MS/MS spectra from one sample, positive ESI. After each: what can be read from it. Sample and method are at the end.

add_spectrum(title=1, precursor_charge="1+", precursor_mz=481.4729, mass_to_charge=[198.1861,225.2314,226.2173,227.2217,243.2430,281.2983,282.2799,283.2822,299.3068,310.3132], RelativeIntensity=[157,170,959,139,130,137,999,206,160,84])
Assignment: Ion C30H61N2O2+, likely [M+H]+ of C30H60N2O2; structure open. Retention 603 s.
Structure candidates for C30H60N2O2 [M+H]+, most likely first: CCCCCCCCCCCCCCCC(=O)NCCNC(=O)CCCCCCCCCCC (in silico), p=0.18; not listed, p=0.82
Peaks: 299.3068 C18H39N2O+; 282.2799 C18H36NO+; 243.2430 C14H31N2O+; 226.2173 C14H28NO+; 198.1861 C12H24NO+

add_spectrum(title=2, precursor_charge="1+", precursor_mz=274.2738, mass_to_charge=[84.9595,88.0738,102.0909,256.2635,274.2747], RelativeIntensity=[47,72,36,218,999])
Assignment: Ion C16H36NO2+, likely [M+H]+ of C16H35NO2; structure open. Retention 315 s.
Structure candidates for C16H35NO2 [M+H]+, most likely first: Lauryldiethanolamine, CCCCCCCCCCCCN(CCO)CCO, p=0.48; not listed, p=0.52
Peaks: 274.2747 C16H36NO2+ (precursor); 256.2635 C16H34NO+; 102.0909 C5H12NO+

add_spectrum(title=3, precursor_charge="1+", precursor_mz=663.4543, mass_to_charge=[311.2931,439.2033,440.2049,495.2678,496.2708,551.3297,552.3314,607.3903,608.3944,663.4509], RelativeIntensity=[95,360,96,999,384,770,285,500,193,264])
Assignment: C42H63O4P, seen as [M+H]+. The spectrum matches Tris(2,4-di-tert-butylphenyl)phosphate, C(C)(C)(C)c1ccc(OP(=O)(Oc2ccc(C(C)(C)C)cc2C(C)(C)C)Oc2ccc(C(C)(C)C)cc2C(C)(C)C)c(C(C)(C)C)c1 (MSI level 2). Retention 679 s.
Peaks: 663.4509 C42H64O4P+ (precursor); 607.3903 C38H56O4P+; 551.3297 C34H48O4P+; 495.2678 C30H40O4P+; 439.2033 C26H32O4P+

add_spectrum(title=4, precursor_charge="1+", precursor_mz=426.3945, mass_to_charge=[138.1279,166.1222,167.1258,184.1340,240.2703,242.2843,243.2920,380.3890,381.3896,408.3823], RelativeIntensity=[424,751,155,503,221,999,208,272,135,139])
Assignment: Ion C26H52NO3+, likely [M+H]+ of C26H51NO3; structure open. Likely class: Fatty Acyls. Retention 521 s.
Structure candidates for C26H51NO3 [M+H]+, most likely first: CCCCCCCCCCCCCCCCNC(=O)CCCCCCCCC(=O)O (in silico), p=0.18; not listed, p=0.82
Peaks: 408.3823 C26H50NO2+; 380.3890 C25H50NO+; 242.2843 C16H36N+; 184.1340 C10H18NO2+; 166.1222 C10H16NO+; 138.1279 C9H16N+

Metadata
Organism: Acinonyx jubatus
MS platform: maXis
Project: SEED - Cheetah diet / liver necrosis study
